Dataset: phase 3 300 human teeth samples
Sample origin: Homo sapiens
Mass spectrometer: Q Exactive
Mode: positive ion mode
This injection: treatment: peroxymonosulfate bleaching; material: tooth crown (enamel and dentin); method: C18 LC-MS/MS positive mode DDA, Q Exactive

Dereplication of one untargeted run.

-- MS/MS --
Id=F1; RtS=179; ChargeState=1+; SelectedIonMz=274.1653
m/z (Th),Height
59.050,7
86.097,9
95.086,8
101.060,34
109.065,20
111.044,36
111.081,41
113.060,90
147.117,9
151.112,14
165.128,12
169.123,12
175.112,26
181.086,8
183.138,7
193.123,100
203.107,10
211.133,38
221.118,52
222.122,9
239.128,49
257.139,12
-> The ion is C13H24NO5+. Confidence 1.00.
Assigned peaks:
  m/z 59.050 C3H7O+
  m/z 95.086 C7H11+
  m/z 101.060 C5H9O2+
  m/z 109.065 C7H9O+
  m/z 111.044 C6H7O2+
  m/z 111.081 C7H11O+
  m/z 113.060 C6H9O2+
  m/z 147.117 C11H15+
  m/z 151.112 C10H15O+
  m/z 165.128 C11H17O+
  m/z 169.123 C10H17O2+
  m/z 175.112 C12H15O+ loss of CH9NO4
  m/z 181.086 C10H13O3+ loss of C3H11NO2
  m/z 183.138 C11H19O2+ loss of C2H5NO3
  m/z 193.123 C12H17O2+ loss of CH7NO3
  m/z 203.107 C13H15O2+ loss of H9NO3
  m/z 211.133 C12H19O3+ loss of CH5NO2
  m/z 221.118 C13H17O3+ loss of 2 H2O + NH3
  m/z 239.128 C13H19O4+ loss of H2O + NH3
  m/z 257.139 C13H21O5+ loss of NH3

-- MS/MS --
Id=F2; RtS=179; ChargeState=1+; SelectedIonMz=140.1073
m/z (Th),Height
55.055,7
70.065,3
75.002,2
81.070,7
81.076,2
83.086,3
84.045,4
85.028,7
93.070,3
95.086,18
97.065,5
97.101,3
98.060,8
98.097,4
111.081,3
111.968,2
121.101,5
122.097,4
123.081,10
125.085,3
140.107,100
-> The ion is C8H14NO+. Confidence 1.00.
Assigned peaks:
  m/z 55.055 C4H7+ loss of C4H7NO
  m/z 70.065 C4H8N+ loss of C4H6O
  m/z 81.070 C6H9+ loss of C2H5NO
  m/z 83.086 C6H11+ loss of C2H3NO
  m/z 84.045 C4H6NO+ loss of C4H8
  m/z 93.070 C7H9+ loss of CH5NO
  m/z 95.086 C7H11+ loss of CH3NO
  m/z 97.065 C6H9O+ loss of C2H5N
  m/z 97.101 C7H13+ loss of HNCO
  m/z 98.060 C5H8NO+ loss of C3H6
  m/z 98.097 C6H12N+ loss of C2H2O
  m/z 111.081 C7H11O+ loss of CH3N
  m/z 122.097 C8H12N+ loss of H2O
  m/z 140.107 C8H14NO+ (precursor)

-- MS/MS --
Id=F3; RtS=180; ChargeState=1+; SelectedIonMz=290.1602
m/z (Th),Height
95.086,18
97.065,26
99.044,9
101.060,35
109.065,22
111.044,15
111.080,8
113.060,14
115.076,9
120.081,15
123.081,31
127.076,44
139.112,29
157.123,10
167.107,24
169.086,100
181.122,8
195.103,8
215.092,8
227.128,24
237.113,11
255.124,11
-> The ion is C13H24NO6+. Confidence 0.98.
Assigned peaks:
  m/z 95.086 C7H11+
  m/z 97.065 C6H9O+
  m/z 99.044 C5H7O2+
  m/z 101.060 C5H9O2+
  m/z 109.065 C7H9O+
  m/z 111.044 C6H7O2+
  m/z 111.080 C7H11O+
  m/z 113.060 C6H9O2+
  m/z 115.076 C6H11O2+
  m/z 127.076 C7H11O2+
  m/z 139.112 C9H15O+
  m/z 157.123 C9H17O2+
  m/z 167.107 C10H15O2+
  m/z 169.086 C9H13O3+
  m/z 181.122 C11H17O2+
  m/z 215.092 C10H15O5+ loss of C3H9NO
  m/z 227.128 C12H19O4+ loss of CH5NO2
  m/z 237.113 C13H17O4+ loss of 2 H2O + NH3
  m/z 255.124 C13H19O5+ loss of H2O + NH3

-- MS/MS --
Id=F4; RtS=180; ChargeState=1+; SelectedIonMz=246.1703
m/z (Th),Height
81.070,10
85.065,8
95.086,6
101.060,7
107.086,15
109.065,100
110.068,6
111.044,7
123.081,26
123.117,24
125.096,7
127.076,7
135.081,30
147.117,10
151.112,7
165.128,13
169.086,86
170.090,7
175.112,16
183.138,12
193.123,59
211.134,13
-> The ion is C12H24NO4+. Confidence 1.00.
Assigned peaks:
  m/z 81.070 C6H9+
  m/z 85.065 C5H9O+
  m/z 95.086 C7H11+
  m/z 101.060 C5H9O2+
  m/z 107.086 C8H11+
  m/z 109.065 C7H9O+
  m/z 111.044 C6H7O2+
  m/z 123.117 C9H15+
  m/z 125.096 C8H13O+
  m/z 127.076 C7H11O2+
  m/z 135.081 C9H11O+
  m/z 147.117 C11H15+ loss of CH9NO4
  m/z 151.112 C10H15O+ loss of C2H9NO3
  m/z 165.128 C11H17O+ loss of CH7NO3
  m/z 169.086 C9H13O3+ loss of C3H11NO
  m/z 175.112 C12H15O+ loss of H9NO3
  m/z 183.138 C11H19O2+ loss of CH5NO2
  m/z 193.123 C12H17O2+ loss of 2 H2O + NH3
  m/z 211.134 C12H19O3+ loss of H2O + NH3

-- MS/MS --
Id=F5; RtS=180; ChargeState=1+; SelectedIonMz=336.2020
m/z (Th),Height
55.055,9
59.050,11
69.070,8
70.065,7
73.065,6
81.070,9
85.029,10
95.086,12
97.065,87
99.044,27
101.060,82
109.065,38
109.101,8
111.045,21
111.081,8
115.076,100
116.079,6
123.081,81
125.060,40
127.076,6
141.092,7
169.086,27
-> The ion is C15H30NO7+. Confidence 0.98.
Assigned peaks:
  m/z 55.055 C4H7+
  m/z 59.050 C3H7O+
  m/z 69.070 C5H9+
  m/z 73.065 C4H9O+
  m/z 81.070 C6H9+
  m/z 85.029 C4H5O2+
  m/z 95.086 C7H11+
  m/z 97.065 C6H9O+
  m/z 99.044 C5H7O2+
  m/z 101.060 C5H9O2+
  m/z 109.065 C7H9O+
  m/z 109.101 C8H13+
  m/z 111.045 C6H7O2+
  m/z 111.081 C7H11O+
  m/z 115.076 C6H11O2+
  m/z 125.060 C7H9O2+
  m/z 127.076 C7H11O2+
  m/z 141.092 C8H13O2+
  m/z 169.086 C9H13O3+

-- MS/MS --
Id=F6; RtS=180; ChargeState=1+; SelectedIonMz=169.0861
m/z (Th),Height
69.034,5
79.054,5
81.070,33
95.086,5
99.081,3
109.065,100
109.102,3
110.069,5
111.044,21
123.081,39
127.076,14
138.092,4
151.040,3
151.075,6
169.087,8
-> The ion is C9H13O3+. Confidence 1.00.
Assigned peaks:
  m/z 69.034 C4H5O+
  m/z 79.054 C6H7+ loss of C3H6O3
  m/z 81.070 C6H9+ loss of C3H4O3
  m/z 95.086 C7H11+ loss of C2H2O3
  m/z 109.065 C7H9O+ loss of C2H4O2
  m/z 111.044 C6H7O2+ loss of C3H6O
  m/z 127.076 C7H11O2+ loss of C2H2O
  m/z 151.075 C9H11O2+ loss of H2O
  m/z 169.087 C9H13O3+ (precursor)

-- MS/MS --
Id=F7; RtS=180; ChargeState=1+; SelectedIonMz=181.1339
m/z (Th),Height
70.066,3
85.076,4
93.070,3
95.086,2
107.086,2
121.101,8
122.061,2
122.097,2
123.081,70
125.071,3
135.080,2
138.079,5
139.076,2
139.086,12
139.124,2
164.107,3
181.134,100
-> The ion is C10H17N2O+. Confidence 1.00.
Assigned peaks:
  m/z 70.066 C4H8N+
  m/z 85.076 C4H9N2+ loss of C6H8O
  m/z 121.101 C9H13+ loss of CH4N2O
  m/z 139.086 C7H11N2O+ loss of C3H6
  m/z 181.134 C10H17N2O+ (precursor)

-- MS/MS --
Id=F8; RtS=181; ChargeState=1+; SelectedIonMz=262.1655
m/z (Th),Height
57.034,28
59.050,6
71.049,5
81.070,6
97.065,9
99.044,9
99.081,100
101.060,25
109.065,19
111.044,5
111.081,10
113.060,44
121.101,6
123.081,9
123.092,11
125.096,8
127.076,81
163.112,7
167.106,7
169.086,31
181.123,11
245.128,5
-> Ion C12H24NO5+, likely [M+NH4]+ of C12H20O5; structure open. Confidence 0.97.
Assigned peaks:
  m/z 57.034 C3H5O+
  m/z 59.050 C3H7O+
  m/z 71.049 C4H7O+
  m/z 81.070 C6H9+
  m/z 97.065 C6H9O+
  m/z 99.044 C5H7O2+
  m/z 99.081 C6H11O+
  m/z 101.060 C5H9O2+
  m/z 109.065 C7H9O+
  m/z 111.044 C6H7O2+
  m/z 111.081 C7H11O+
  m/z 113.060 C6H9O2+
  m/z 121.101 C9H13+
  m/z 125.096 C8H13O+
  m/z 127.076 C7H11O2+
  m/z 163.112 C11H15O+ loss of CH9NO4
  m/z 167.106 C10H15O2+ loss of C2H9NO3
  m/z 169.086 C9H13O3+ loss of C3H11NO2
  m/z 181.123 C11H17O2+ loss of CH7NO3

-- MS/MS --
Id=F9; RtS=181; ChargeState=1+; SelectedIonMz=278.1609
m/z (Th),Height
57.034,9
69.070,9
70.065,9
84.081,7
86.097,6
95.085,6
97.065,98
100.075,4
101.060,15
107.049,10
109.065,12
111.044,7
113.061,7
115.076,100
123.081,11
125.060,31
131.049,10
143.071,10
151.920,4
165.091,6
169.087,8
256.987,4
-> Ion C12H24NO6+, likely [M+NH4]+ of C12H20O6; structure open. Confidence 0.90.
Assigned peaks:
  m/z 57.034 C3H5O+
  m/z 69.070 C5H9+
  m/z 95.085 C7H11+
  m/z 97.065 C6H9O+
  m/z 101.060 C5H9O2+
  m/z 107.049 C7H7O+
  m/z 109.065 C7H9O+
  m/z 111.044 C6H7O2+
  m/z 113.061 C6H9O2+
  m/z 115.076 C6H11O2+
  m/z 125.060 C7H9O2+
  m/z 131.049 C9H7O+
  m/z 143.071 C7H11O3+
  m/z 165.091 C10H13O2+
  m/z 169.087 C9H13O3+

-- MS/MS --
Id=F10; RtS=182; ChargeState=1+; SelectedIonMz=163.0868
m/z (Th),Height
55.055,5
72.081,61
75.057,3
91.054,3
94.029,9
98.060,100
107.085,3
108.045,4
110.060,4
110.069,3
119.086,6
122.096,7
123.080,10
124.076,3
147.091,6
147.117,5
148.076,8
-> Tentative composition C9H11N2O+. Confidence 0.79.
Assigned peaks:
  m/z 55.055 C4H7+
  m/z 94.029 C5H4NO+ loss of C4H7N
  m/z 98.060 C5H8NO+ loss of C4H3N
  m/z 110.060 C6H8NO+ loss of C3H3N

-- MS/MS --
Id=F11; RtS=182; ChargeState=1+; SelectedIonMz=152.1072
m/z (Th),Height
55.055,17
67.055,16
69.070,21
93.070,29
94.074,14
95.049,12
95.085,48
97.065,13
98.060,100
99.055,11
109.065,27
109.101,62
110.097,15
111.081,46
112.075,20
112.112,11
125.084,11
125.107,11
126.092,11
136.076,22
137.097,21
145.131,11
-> The ion is C9H14NO+. Confidence 0.97.
Assigned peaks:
  m/z 55.055 C4H7+ loss of C5H7NO
  m/z 67.055 C5H7+ loss of C4H7NO
  m/z 69.070 C5H9+ loss of C4H5NO
  m/z 93.070 C7H9+ loss of C2H5NO
  m/z 95.049 C6H7O+ loss of C3H7N
  m/z 95.085 C7H11+ loss of C2H3NO
  m/z 97.065 C6H9O+ loss of C3H5N
  m/z 98.060 C5H8NO+ loss of C4H6
  m/z 109.065 C7H9O+ loss of C2H5N
  m/z 109.101 C8H13+ loss of HNCO
  m/z 110.097 C7H12N+ loss of C2H2O
  m/z 111.081 C7H11O+ loss of C2H3N
  m/z 112.075 C6H10NO+ loss of C3H4
  m/z 126.092 C7H12NO+ loss of C2H2
  m/z 136.076 C8H10NO+ loss of CH4

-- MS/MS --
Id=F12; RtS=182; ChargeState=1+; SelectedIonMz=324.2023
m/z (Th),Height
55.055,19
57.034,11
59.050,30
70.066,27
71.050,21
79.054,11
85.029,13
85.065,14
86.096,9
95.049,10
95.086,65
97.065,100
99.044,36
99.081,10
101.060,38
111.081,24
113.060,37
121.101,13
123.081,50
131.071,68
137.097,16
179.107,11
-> The ion is C14H30NO7+. Confidence 0.98.
Assigned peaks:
  m/z 55.055 C4H7+
  m/z 57.034 C3H5O+
  m/z 59.050 C3H7O+
  m/z 71.050 C4H7O+
  m/z 79.054 C6H7+
  m/z 85.029 C4H5O2+
  m/z 85.065 C5H9O+
  m/z 95.049 C6H7O+
  m/z 95.086 C7H11+
  m/z 97.065 C6H9O+
  m/z 99.044 C5H7O2+
  m/z 99.081 C6H11O+
  m/z 101.060 C5H9O2+
  m/z 111.081 C7H11O+
  m/z 113.060 C6H9O2+
  m/z 121.101 C9H13+
  m/z 131.071 C6H11O3+
  m/z 137.097 C9H13O+
  m/z 179.107 C11H15O2+

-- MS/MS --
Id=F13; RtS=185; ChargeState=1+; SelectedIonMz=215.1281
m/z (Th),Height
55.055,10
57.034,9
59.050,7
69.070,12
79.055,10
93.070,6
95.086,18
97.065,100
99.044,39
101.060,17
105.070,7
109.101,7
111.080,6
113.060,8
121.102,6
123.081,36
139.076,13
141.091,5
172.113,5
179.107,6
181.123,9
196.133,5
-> Ion C11H19O4+, likely [M+H]+ of C11H18O4; structure open. Confidence 0.92.
Assigned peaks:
  m/z 55.055 C4H7+
  m/z 57.034 C3H5O+
  m/z 59.050 C3H7O+
  m/z 69.070 C5H9+
  m/z 79.055 C6H7+
  m/z 93.070 C7H9+
  m/z 95.086 C7H11+
  m/z 97.065 C6H9O+
  m/z 99.044 C5H7O2+
  m/z 101.060 C5H9O2+
  m/z 105.070 C8H9+
  m/z 109.101 C8H13+
  m/z 111.080 C7H11O+
  m/z 113.060 C6H9O2+
  m/z 121.102 C9H13+ loss of C2H6O4
  m/z 139.076 C8H11O2+ loss of C3H8O2
  m/z 141.091 C8H13O2+ loss of C3H6O2
  m/z 179.107 C11H15O2+ loss of 2 H2O

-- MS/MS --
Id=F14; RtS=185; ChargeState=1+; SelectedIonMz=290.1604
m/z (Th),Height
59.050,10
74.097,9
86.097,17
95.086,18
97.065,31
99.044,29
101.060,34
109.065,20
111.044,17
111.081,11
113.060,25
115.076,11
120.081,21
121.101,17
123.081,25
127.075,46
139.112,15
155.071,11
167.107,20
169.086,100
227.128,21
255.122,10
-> The ion is C13H24NO6+. Confidence 0.98.
Assigned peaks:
  m/z 59.050 C3H7O+
  m/z 95.086 C7H11+
  m/z 97.065 C6H9O+
  m/z 99.044 C5H7O2+
  m/z 101.060 C5H9O2+
  m/z 109.065 C7H9O+
  m/z 111.044 C6H7O2+
  m/z 111.081 C7H11O+
  m/z 113.060 C6H9O2+
  m/z 115.076 C6H11O2+
  m/z 121.101 C9H13+
  m/z 127.075 C7H11O2+
  m/z 139.112 C9H15O+
  m/z 155.071 C8H11O3+
  m/z 167.107 C10H15O2+
  m/z 169.086 C9H13O3+
  m/z 227.128 C12H19O4+ loss of CH5NO2

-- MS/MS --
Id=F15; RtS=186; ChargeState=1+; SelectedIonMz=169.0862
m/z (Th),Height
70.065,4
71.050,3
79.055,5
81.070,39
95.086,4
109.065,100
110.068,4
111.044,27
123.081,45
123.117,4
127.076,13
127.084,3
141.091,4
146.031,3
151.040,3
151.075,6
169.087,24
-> The ion is C9H13O3+. Confidence 1.00.
Assigned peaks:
  m/z 79.055 C6H7+ loss of C3H6O3
  m/z 81.070 C6H9+ loss of C3H4O3
  m/z 109.065 C7H9O+ loss of C2H4O2
  m/z 111.044 C6H7O2+ loss of C3H6O
  m/z 127.076 C7H11O2+ loss of C2H2O
  m/z 151.075 C9H11O2+ loss of H2O
  m/z 169.087 C9H13O3+ (precursor)

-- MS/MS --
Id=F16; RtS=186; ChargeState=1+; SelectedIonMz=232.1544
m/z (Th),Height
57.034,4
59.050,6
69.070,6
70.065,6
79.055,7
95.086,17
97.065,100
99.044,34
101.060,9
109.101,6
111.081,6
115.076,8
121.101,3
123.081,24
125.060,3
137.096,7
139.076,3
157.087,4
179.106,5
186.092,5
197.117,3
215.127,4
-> The ion is C11H22NO4+. Confidence 1.00.
Assigned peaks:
  m/z 57.034 C3H5O+
  m/z 59.050 C3H7O+
  m/z 69.070 C5H9+
  m/z 79.055 C6H7+
  m/z 95.086 C7H11+
  m/z 97.065 C6H9O+
  m/z 99.044 C5H7O2+
  m/z 101.060 C5H9O2+
  m/z 109.101 C8H13+
  m/z 111.081 C7H11O+
  m/z 115.076 C6H11O2+
  m/z 137.096 C9H13O+ loss of C2H9NO3
  m/z 179.106 C11H15O2+ loss of 2 H2O + NH3

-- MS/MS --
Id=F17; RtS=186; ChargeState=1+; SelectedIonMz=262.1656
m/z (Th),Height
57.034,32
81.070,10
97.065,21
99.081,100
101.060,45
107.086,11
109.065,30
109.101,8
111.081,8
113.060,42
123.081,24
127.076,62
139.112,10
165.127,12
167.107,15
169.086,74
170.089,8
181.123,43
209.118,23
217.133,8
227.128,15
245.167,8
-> Ion C12H24NO5+, likely [M+NH4]+ of C12H20O5; structure open. Confidence 0.96.
Assigned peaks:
  m/z 57.034 C3H5O+
  m/z 81.070 C6H9+
  m/z 97.065 C6H9O+
  m/z 99.081 C6H11O+
  m/z 101.060 C5H9O2+
  m/z 107.086 C8H11+
  m/z 109.065 C7H9O+
  m/z 109.101 C8H13+
  m/z 111.081 C7H11O+
  m/z 113.060 C6H9O2+
  m/z 127.076 C7H11O2+
  m/z 139.112 C9H15O+
  m/z 165.127 C11H17O+ loss of CH7NO4
  m/z 167.107 C10H15O2+ loss of C2H9NO3
  m/z 169.086 C9H13O3+ loss of C3H11NO2
  m/z 181.123 C11H17O2+ loss of CH7NO3
  m/z 209.118 C12H17O3+ loss of 2 H2O + NH3
  m/z 227.128 C12H19O4+ loss of H2O + NH3

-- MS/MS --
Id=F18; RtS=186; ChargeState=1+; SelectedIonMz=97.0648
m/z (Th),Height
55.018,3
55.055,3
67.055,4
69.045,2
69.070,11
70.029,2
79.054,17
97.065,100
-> The ion is C6H9O+. Confidence 1.00.
Assigned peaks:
  m/z 55.018 C3H3O+ loss of C3H6
  m/z 55.055 C4H7+ loss of C2H2O
  m/z 67.055 C5H7+ loss of CH2O
  m/z 69.070 C5H9+ loss of CO
  m/z 79.054 C6H7+ loss of H2O
  m/z 97.065 C6H9O+ (precursor)

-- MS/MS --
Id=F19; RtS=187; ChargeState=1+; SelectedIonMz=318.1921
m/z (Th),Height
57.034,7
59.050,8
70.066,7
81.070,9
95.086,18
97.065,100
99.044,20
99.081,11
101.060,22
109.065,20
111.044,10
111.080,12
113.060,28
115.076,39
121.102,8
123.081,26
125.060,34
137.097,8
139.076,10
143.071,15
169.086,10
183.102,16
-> Ion C15H28NO6+, likely [M+NH4]+ of C15H24O6; structure open. Confidence 0.93.
Assigned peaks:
  m/z 57.034 C3H5O+
  m/z 59.050 C3H7O+
  m/z 81.070 C6H9+
  m/z 95.086 C7H11+
  m/z 97.065 C6H9O+
  m/z 99.044 C5H7O2+
  m/z 99.081 C6H11O+
  m/z 101.060 C5H9O2+
  m/z 109.065 C7H9O+
  m/z 111.044 C6H7O2+
  m/z 111.080 C7H11O+
  m/z 113.060 C6H9O2+
  m/z 115.076 C6H11O2+
  m/z 121.102 C9H13+
  m/z 125.060 C7H9O2+
  m/z 137.097 C9H13O+
  m/z 139.076 C8H11O2+
  m/z 143.071 C7H11O3+
  m/z 169.086 C9H13O3+
  m/z 183.102 C10H15O3+

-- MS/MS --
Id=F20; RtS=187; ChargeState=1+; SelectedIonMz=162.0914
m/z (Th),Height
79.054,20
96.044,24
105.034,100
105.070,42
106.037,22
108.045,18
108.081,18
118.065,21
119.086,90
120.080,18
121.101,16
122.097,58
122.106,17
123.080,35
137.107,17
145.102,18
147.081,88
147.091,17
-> The ion is C10H12NO+. Confidence 1.00.
Assigned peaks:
  m/z 79.054 C6H7+ loss of C4H5NO
  m/z 96.044 C5H6NO+ loss of C5H6
  m/z 105.034 C7H5O+ loss of C3H7N
  m/z 105.070 C8H9+ loss of C2H3NO
  m/z 108.045 C6H6NO+ loss of C4H6
  m/z 108.081 C7H10N+ loss of C3H2O
  m/z 118.065 C8H8N+ loss of C2H4O
  m/z 119.086 C9H11+ loss of HNCO
  m/z 120.080 C8H10N+ loss of C2H2O

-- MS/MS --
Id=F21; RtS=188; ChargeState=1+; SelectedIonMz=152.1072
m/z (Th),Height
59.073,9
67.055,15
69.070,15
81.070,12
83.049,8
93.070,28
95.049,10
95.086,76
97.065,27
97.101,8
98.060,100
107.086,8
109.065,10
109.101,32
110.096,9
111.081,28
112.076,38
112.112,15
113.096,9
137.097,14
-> The ion is C9H14NO+. Confidence 0.97.
Assigned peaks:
  m/z 67.055 C5H7+ loss of C4H7NO
  m/z 69.070 C5H9+ loss of C4H5NO
  m/z 81.070 C6H9+ loss of C3H5NO
  m/z 83.049 C5H7O+ loss of C4H7N
  m/z 93.070 C7H9+ loss of C2H5NO
  m/z 95.049 C6H7O+ loss of C3H7N
  m/z 95.086 C7H11+ loss of C2H3NO
  m/z 97.065 C6H9O+ loss of C3H5N
  m/z 97.101 C7H13+ loss of C2HNO
  m/z 98.060 C5H8NO+ loss of C4H6
  m/z 107.086 C8H11+ loss of CH3NO
  m/z 109.065 C7H9O+ loss of C2H5N
  m/z 109.101 C8H13+ loss of HNCO
  m/z 110.096 C7H12N+ loss of C2H2O
  m/z 111.081 C7H11O+ loss of C2H3N
  m/z 112.076 C6H10NO+ loss of C3H4
  m/z 113.096 C7H13O+ loss of C2HN

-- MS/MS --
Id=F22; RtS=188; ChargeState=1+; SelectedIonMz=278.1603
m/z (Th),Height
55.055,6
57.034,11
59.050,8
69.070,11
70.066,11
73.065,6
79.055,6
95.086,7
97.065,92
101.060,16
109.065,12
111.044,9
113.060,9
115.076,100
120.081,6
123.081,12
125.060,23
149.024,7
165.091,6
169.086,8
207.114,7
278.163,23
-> Ion C12H24NO6+, likely [M+NH4]+ of C12H20O6; structure open. Confidence 0.90.
Assigned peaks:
  m/z 55.055 C4H7+
  m/z 57.034 C3H5O+
  m/z 59.050 C3H7O+
  m/z 69.070 C5H9+
  m/z 73.065 C4H9O+
  m/z 79.055 C6H7+
  m/z 95.086 C7H11+
  m/z 97.065 C6H9O+
  m/z 101.060 C5H9O2+
  m/z 109.065 C7H9O+
  m/z 111.044 C6H7O2+
  m/z 113.060 C6H9O2+
  m/z 115.076 C6H11O2+
  m/z 125.060 C7H9O2+
  m/z 149.024 C8H5O3+
  m/z 165.091 C10H13O2+
  m/z 169.086 C9H13O3+
  m/z 278.163 C12H24NO6+ (precursor)

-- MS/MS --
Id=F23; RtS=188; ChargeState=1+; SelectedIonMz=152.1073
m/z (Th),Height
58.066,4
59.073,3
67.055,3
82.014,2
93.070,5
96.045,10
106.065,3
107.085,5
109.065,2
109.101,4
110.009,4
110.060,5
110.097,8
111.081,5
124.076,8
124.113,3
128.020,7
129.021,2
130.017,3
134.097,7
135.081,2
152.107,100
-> The ion is C9H14NO+. Confidence 0.99.
Assigned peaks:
  m/z 58.066 C3H8N+ loss of C6H6O
  m/z 67.055 C5H7+ loss of C4H7NO
  m/z 93.070 C7H9+ loss of C2H5NO
  m/z 96.045 C5H6NO+ loss of C4H8
  m/z 106.065 C7H8N+ loss of C2H6O
  m/z 107.085 C8H11+ loss of CH3NO
  m/z 109.065 C7H9O+ loss of C2H5N
  m/z 109.101 C8H13+ loss of HNCO
  m/z 110.060 C6H8NO+ loss of C3H6
  m/z 110.097 C7H12N+ loss of C2H2O
  m/z 111.081 C7H11O+ loss of C2H3N
  m/z 124.076 C7H10NO+ loss of C2H4
  m/z 124.113 C8H14N+ loss of CO
  m/z 134.097 C9H12N+ loss of H2O
  m/z 135.081 C9H11O+ loss of NH3
  m/z 152.107 C9H14NO+ (precursor)

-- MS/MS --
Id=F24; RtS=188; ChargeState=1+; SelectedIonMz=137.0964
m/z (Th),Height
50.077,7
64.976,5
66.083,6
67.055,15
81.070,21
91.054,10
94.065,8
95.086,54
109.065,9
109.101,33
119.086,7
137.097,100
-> The ion is C9H13O+. Confidence 1.00.
Assigned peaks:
  m/z 67.055 C5H7+ loss of C4H6O
  m/z 81.070 C6H9+ loss of C3H4O
  m/z 91.054 C7H7+ loss of C2H6O
  m/z 95.086 C7H11+ loss of C2H2O
  m/z 109.065 C7H9O+ loss of C2H4
  m/z 109.101 C8H13+ loss of CO
  m/z 119.086 C9H11+ loss of H2O
  m/z 137.097 C9H13O+ (precursor)

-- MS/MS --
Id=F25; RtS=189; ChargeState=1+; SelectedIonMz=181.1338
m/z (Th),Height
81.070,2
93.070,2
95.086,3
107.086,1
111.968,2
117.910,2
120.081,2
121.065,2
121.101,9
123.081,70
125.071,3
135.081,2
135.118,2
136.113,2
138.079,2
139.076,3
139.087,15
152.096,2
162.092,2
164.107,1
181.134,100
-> The ion is C10H17N2O+. Confidence 1.00.
Assigned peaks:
  m/z 121.101 C9H13+ loss of CH4N2O
  m/z 125.071 C6H9N2O+ loss of C4H8
  m/z 139.087 C7H11N2O+ loss of C3H6
  m/z 181.134 C10H17N2O+ (precursor)
